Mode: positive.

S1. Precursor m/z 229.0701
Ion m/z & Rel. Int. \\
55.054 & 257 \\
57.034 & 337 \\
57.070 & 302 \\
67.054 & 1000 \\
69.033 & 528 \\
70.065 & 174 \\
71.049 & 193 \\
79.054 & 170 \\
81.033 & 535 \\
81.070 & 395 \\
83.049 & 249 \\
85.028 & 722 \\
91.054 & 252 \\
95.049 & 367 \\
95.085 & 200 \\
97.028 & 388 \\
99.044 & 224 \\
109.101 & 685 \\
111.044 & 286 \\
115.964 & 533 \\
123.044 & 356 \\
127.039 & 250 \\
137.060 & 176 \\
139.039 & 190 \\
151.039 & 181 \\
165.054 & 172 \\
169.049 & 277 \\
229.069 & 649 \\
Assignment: Formula only (level 4): ion C10H13O6+; adduct uncertain. Retention 0.1 min.
Annotated peaks: 229.069 C10H13O6+ (precursor) | 169.049 C8H9O4+ loss of C2H4O2 | 165.054 C9H9O3+ loss of CH2O2 + H2O | 151.039 C8H7O3+ loss of C2H6O3 | 139.039 C7H7O3+ loss of C3H6O3 | 137.060 C8H9O2+ loss of C2H4O4 | 127.039 C6H7O3+ | 123.044 C7H7O2+ | 111.044 C6H7O2+ | 99.044 C5H7O2+ | 97.028 C5H5O2+ | 95.085 C7H11+ | 95.049 C6H7O+ | 91.054 C7H7+ | 85.028 C4H5O2+ | 83.049 C5H7O+ | 81.070 C6H9+ | 81.033 C5H5O+ | 79.054 C6H7+ | 71.049 C4H7O+ | 69.033 C4H5O+ | 67.054 C5H7+ | 57.070 C4H9+ | 57.034 C3H5O+ | 55.054 C4H7+

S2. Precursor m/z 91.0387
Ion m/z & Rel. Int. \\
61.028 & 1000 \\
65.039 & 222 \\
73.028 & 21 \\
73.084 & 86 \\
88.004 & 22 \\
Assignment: Likely formula C3H6O3 ([M+H]+, ion C3H7O3+). Retention 0.0 min.
Chance of each structure for C3H6O3 [M+H]+: 16% 3-hydroxypropionic acid, O=C(O)CCO | 4% Dihydroxyacetone, O=C(CO)CO | 80% not listed
Annotated peaks: 61.028 C2H5O2+ loss of CH2O

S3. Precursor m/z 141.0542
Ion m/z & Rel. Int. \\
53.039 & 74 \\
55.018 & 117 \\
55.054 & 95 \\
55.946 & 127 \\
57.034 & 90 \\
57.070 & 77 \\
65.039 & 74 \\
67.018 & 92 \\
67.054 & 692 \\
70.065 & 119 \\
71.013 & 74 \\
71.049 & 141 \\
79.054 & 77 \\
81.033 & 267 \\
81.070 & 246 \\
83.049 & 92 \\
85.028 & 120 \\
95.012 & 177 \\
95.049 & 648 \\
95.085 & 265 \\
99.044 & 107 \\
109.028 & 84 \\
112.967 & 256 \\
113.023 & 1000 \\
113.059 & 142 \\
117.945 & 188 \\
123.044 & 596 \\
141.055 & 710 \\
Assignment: Level 4: C7H9O3+. Retention 0.2 min.
Annotated peaks: 141.055 C7H9O3+ (precursor) | 123.044 C7H7O2+ loss of H2O | 113.059 C6H9O2+ loss of CO | 113.023 C5H5O3+ loss of C2H4 | 109.028 C6H5O2+ loss of CH4O | 99.044 C5H7O2+ loss of C2H2O | 95.049 C6H7O+ loss of CH2O2 | 95.012 C5H3O2+ loss of C2H6O | 85.028 C4H5O2+ loss of C3H4O | 83.049 C5H7O+ loss of C2H2O2 | 81.033 C5H5O+ loss of C2H4O2 | 79.054 C6H7+ loss of CH2O3 | 71.049 C4H7O+ loss of C3H2O2 | 71.013 C3H3O2+ loss of C4H6O | 67.054 C5H7+ loss of C2H2O3 | 67.018 C4H3O+ loss of C3H6O2 | 65.039 C5H5+ loss of C2H4O3 | 57.070 C4H9+ loss of C3O3 | 57.034 C3H5O+ loss of C4H4O2 | 55.054 C4H7+ loss of C3H2O3 | 55.018 C3H3O+ loss of C4H6O2 | 53.039 C4H5+ loss of C3H4O3

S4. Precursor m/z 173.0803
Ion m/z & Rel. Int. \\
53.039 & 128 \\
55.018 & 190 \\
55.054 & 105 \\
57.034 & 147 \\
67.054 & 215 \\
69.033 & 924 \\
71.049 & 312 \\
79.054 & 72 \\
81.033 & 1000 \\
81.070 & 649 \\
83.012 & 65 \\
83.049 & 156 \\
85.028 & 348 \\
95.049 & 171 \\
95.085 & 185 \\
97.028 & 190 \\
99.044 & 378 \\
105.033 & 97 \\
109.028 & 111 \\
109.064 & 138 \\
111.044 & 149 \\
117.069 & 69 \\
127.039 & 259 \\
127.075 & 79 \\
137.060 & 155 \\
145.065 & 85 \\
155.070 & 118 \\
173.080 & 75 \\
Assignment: Ion formula C8H13O4+; adduct and structure open. Retention 0.2 min.
Annotated peaks: 173.080 C8H13O4+ (precursor) | 155.070 C8H11O3+ loss of H2O | 137.060 C8H9O2+ loss of 2 H2O | 127.075 C7H11O2+ loss of CH2O2 | 127.039 C6H7O3+ loss of C2H6O | 111.044 C6H7O2+ loss of C2H6O2 | 109.064 C7H9O+ loss of CH2O2 + H2O | 109.028 C6H5O2+ loss of C2H8O2 | 105.033 C7H5O+ loss of CH8O3 | 99.044 C5H7O2+ loss of C3H6O2 | 97.028 C5H5O2+ loss of C3H8O2 | 95.085 C7H11+ loss of CH2O4 | 95.049 C6H7O+ loss of C2H6O3 | 85.028 C4H5O2+ loss of C4H8O2 | 83.049 C5H7O+ loss of C3H6O3 | 83.012 C4H3O2+ loss of C4H10O2 | 81.070 C6H9+ loss of C2H4O4 | 81.033 C5H5O+ loss of C3H8O3 | 79.054 C6H7+ loss of C2H6O4 | 71.049 C4H7O+ | 69.033 C4H5O+ | 67.054 C5H7+ | 57.034 C3H5O+ | 55.054 C4H7+ | 55.018 C3H3O+ | 53.039 C4H5+

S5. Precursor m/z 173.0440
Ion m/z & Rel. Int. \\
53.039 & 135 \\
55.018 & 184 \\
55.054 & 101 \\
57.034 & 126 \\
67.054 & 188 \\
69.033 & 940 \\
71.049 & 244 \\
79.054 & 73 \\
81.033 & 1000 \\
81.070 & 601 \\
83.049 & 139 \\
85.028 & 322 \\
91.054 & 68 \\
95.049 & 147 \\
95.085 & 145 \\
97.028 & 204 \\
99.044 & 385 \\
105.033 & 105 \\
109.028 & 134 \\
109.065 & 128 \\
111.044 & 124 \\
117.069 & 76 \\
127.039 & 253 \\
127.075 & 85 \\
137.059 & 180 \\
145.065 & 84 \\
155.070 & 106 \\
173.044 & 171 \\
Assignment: Ion formula C7H9O5+; adduct and structure open. Retention 0.0 min.
Annotated peaks: 173.044 C7H9O5+ (precursor) | 127.039 C6H7O3+ loss of CH2O2 | 111.044 C6H7O2+ loss of CH2O3 | 109.028 C6H5O2+ loss of CH2O2 + H2O | 99.044 C5H7O2+ loss of C2H2O3 | 97.028 C5H5O2+ loss of C2H4O3 | 95.049 C6H7O+ loss of CH2O4 | 85.028 C4H5O2+ loss of C3H4O3 | 83.049 C5H7O+ loss of C2H2O4 | 81.033 C5H5O+ loss of C2H4O4 | 71.049 C4H7O+ | 69.033 C4H5O+ | 67.054 C5H7+ | 57.034 C3H5O+ | 55.054 C4H7+ | 55.018 C3H3O+ | 53.039 C4H5+

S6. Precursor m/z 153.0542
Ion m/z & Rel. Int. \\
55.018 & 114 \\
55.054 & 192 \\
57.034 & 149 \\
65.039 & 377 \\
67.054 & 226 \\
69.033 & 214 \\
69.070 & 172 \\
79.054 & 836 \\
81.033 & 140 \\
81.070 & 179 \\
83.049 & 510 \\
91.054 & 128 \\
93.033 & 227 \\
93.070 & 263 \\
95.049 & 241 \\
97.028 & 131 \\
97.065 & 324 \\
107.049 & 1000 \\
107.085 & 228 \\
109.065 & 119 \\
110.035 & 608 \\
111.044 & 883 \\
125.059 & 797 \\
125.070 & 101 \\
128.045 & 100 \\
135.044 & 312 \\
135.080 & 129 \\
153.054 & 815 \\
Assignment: Ion formula C8H9O3+; adduct and structure open. Retention 0.2 min.
Annotated peaks: 153.054 C8H9O3+ (precursor) | 135.044 C8H7O2+ loss of H2O | 125.059 C7H9O2+ loss of CO | 111.044 C6H7O2+ loss of C2H2O | 109.065 C7H9O+ loss of CO2 | 107.049 C7H7O+ loss of CH2O2 | 97.065 C6H9O+ loss of C2O2 | 97.028 C5H5O2+ loss of C3H4O | 95.049 C6H7O+ loss of C2H2O2 | 93.033 C6H5O+ loss of C2H4O2 | 91.054 C7H7+ loss of CH2O3 | 83.049 C5H7O+ loss of C3H2O2 | 81.070 C6H9+ loss of C2O3 | 81.033 C5H5O+ loss of C3H4O2 | 79.054 C6H7+ loss of C2H2O3 | 69.070 C5H9+ loss of C3O3 | 69.033 C4H5O+ loss of C4H4O2 | 67.054 C5H7+ loss of C3H2O3 | 65.039 C5H5+ loss of C3H4O3 | 57.034 C3H5O+ loss of C5H4O2 | 55.054 C4H7+ loss of C4H2O3 | 55.018 C3H3O+ loss of C5H6O2

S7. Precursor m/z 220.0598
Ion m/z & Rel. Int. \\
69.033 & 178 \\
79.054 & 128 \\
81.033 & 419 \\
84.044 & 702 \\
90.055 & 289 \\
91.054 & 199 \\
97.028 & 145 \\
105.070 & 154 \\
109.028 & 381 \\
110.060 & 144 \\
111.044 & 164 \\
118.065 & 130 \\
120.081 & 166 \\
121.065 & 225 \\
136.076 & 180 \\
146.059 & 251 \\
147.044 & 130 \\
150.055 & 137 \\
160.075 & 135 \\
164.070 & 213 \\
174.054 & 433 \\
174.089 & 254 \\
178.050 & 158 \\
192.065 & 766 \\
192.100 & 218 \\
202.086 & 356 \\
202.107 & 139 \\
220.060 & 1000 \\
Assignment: Ion formula C11H10NO4+; adduct and structure open. Retention 0.1 min.
Annotated peaks: 220.060 C11H10NO4+ (precursor) | 192.065 C10H10NO3+ loss of CO | 178.050 C9H8NO3+ loss of C2H2O | 174.054 C10H8NO2+ loss of CH2O2 | 164.070 C9H10NO2+ loss of C2O2 | 150.055 C8H8NO2+ loss of C3H2O2 | 147.044 C9H7O2+ loss of C2H3NO2 | 146.059 C9H8NO+ loss of C2H2O3 | 136.076 C8H10NO+ loss of C3O3 | 121.065 C8H9O+ loss of C3HNO3 | 120.081 C8H10N+ loss of C3O4 | 118.065 C8H8N+ | 111.044 C6H7O2+ | 109.028 C6H5O2+ | 105.070 C8H9+ | 97.028 C5H5O2+ | 91.054 C7H7+ | 84.044 C4H6NO+ | 81.033 C5H5O+ | 79.054 C6H7+ | 69.033 C4H5O+

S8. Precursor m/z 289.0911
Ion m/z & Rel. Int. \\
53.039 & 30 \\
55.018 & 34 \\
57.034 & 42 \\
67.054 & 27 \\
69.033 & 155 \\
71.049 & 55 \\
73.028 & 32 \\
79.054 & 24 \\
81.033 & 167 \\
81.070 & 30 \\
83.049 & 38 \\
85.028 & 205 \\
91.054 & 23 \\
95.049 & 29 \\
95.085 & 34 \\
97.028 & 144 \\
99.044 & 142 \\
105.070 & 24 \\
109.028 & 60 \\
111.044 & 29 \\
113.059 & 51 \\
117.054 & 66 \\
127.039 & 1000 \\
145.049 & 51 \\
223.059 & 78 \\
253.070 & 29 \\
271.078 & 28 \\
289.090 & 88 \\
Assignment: Ion formula C12H17O8+; adduct and structure open. Retention 0.1 min.
Annotated peaks: 289.090 C12H17O8+ (precursor) | 223.059 C11H11O5+ loss of CH6O3 | 145.049 C6H9O4+ | 127.039 C6H7O3+ | 117.054 C5H9O3+ | 113.059 C6H9O2+ | 109.028 C6H5O2+ | 99.044 C5H7O2+ | 97.028 C5H5O2+ | 85.028 C4H5O2+ | 81.033 C5H5O+ | 71.049 C4H7O+ | 69.033 C4H5O+ | 57.034 C3H5O+

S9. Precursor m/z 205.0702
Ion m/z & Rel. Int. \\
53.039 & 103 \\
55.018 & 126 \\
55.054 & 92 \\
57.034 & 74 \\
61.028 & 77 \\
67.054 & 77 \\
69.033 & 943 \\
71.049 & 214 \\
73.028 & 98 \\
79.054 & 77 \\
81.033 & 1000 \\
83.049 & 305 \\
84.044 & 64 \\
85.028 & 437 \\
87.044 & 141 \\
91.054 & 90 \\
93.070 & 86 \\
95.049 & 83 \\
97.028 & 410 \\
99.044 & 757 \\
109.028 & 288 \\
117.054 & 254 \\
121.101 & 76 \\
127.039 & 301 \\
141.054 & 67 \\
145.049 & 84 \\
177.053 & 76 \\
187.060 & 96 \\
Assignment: Ion formula C8H13O6+; adduct and structure open. Retention 0.0 min.
Annotated peaks: 187.060 C8H11O5+ loss of H2O | 145.049 C6H9O4+ loss of C2H4O2 | 141.054 C7H9O3+ loss of CH2O2 + H2O | 127.039 C6H7O3+ loss of C2H6O3 | 117.054 C5H9O3+ loss of C3H4O3 | 109.028 C6H5O2+ loss of C2H8O4 | 99.044 C5H7O2+ | 97.028 C5H5O2+ | 95.049 C6H7O+ | 93.070 C7H9+ | 91.054 C7H7+ | 87.044 C4H7O2+ | 85.028 C4H5O2+ | 83.049 C5H7O+ | 81.033 C5H5O+ | 79.054 C6H7+ | 73.028 C3H5O2+ | 71.049 C4H7O+ | 69.033 C4H5O+ | 67.054 C5H7+ | 61.028 C2H5O2+ | 57.034 C3H5O+ | 55.054 C4H7+ | 55.018 C3H3O+ | 53.039 C4H5+

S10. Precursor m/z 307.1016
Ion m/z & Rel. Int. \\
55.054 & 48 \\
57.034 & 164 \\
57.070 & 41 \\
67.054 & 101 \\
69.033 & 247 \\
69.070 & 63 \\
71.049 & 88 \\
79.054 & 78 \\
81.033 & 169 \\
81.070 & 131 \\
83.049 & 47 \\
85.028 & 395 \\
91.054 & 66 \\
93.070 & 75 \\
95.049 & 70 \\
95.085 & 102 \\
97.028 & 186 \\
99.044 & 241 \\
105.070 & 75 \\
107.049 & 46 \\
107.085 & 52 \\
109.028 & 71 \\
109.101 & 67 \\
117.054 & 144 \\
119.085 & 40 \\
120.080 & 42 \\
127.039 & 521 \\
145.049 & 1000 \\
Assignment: Ion formula C12H19O9+; adduct and structure open. Retention 0.1 min.
Annotated peaks: 145.049 C6H9O4+ | 127.039 C6H7O3+ | 119.085 C9H11+ | 117.054 C5H9O3+ | 109.101 C8H13+ | 109.028 C6H5O2+ | 107.085 C8H11+ | 107.049 C7H7O+ | 105.070 C8H9+ | 99.044 C5H7O2+ | 97.028 C5H5O2+ | 95.085 C7H11+ | 95.049 C6H7O+ | 93.070 C7H9+ | 91.054 C7H7+ | 85.028 C4H5O2+ | 83.049 C5H7O+ | 81.070 C6H9+ | 81.033 C5H5O+ | 79.054 C6H7+ | 71.049 C4H7O+ | 69.070 C5H9+ | 69.033 C4H5O+ | 67.054 C5H7+ | 57.070 C4H9+ | 57.034 C3H5O+ | 55.054 C4H7+

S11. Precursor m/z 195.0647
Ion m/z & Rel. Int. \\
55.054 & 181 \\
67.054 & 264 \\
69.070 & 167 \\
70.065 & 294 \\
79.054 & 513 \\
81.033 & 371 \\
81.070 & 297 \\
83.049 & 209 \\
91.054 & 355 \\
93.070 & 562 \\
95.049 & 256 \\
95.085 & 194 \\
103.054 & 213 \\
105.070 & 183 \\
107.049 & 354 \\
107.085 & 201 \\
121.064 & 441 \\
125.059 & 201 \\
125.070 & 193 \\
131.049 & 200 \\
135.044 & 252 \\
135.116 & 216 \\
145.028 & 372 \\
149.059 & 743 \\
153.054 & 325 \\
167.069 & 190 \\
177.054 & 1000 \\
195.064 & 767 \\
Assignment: Formula only (level 4): ion C10H11O4+; adduct uncertain. Retention 0.1 min.
Annotated peaks: 195.064 C10H11O4+ (precursor) | 177.054 C10H9O3+ loss of H2O | 167.069 C9H11O3+ loss of CO | 153.054 C8H9O3+ loss of C2H2O | 149.059 C9H9O2+ loss of CH2O2 | 145.028 C9H5O2+ loss of CH6O2 | 135.044 C8H7O2+ loss of C2H4O2 | 131.049 C9H7O+ loss of CH2O2 + H2O | 125.059 C7H9O2+ loss of C3H2O2 | 121.064 C8H9O+ loss of C2H2O3 | 107.085 C8H11+ loss of C2O4 | 107.049 C7H7O+ loss of C3H4O3 | 105.070 C8H9+ loss of C2H2O4 | 103.054 C8H7+ loss of C2H4O4 | 95.085 C7H11+ loss of C3O4 | 95.049 C6H7O+ | 93.070 C7H9+ | 91.054 C7H7+ | 83.049 C5H7O+ | 81.070 C6H9+ | 81.033 C5H5O+ | 79.054 C6H7+ | 67.054 C5H7+ | 55.054 C4H7+

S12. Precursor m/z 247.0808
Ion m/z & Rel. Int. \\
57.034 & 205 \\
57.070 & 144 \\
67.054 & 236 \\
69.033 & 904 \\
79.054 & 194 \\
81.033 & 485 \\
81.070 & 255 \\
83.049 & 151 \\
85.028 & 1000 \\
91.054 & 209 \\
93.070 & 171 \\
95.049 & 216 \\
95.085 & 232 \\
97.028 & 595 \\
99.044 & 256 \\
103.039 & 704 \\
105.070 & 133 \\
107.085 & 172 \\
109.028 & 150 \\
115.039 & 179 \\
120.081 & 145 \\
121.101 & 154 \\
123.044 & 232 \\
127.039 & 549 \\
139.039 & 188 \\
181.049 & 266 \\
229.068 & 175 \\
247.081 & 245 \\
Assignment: Best formula C10H14O7 as [M+H]+; not identified further. Retention 0.1 min.
Annotated peaks: 247.081 C10H15O7+ (precursor) | 181.049 C9H9O4+ loss of CH6O3 | 139.039 C7H7O3+ | 127.039 C6H7O3+ | 123.044 C7H7O2+ | 115.039 C5H7O3+ | 109.028 C6H5O2+ | 107.085 C8H11+ | 105.070 C8H9+ | 103.039 C4H7O3+ | 99.044 C5H7O2+ | 97.028 C5H5O2+ | 95.085 C7H11+ | 95.049 C6H7O+ | 93.070 C7H9+ | 91.054 C7H7+ | 85.028 C4H5O2+ | 83.049 C5H7O+ | 81.070 C6H9+ | 81.033 C5H5O+ | 79.054 C6H7+ | 69.033 C4H5O+ | 67.054 C5H7+ | 57.070 C4H9+ | 57.034 C3H5O+

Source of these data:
Species: Mus musculus
MS platform: Q Exactive
Material: stomach tissue
Stomach position: left
Time: 12 days
Method: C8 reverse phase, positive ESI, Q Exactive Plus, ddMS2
Health: uninfected
Dataset: Mice GIMap Stomach Positive
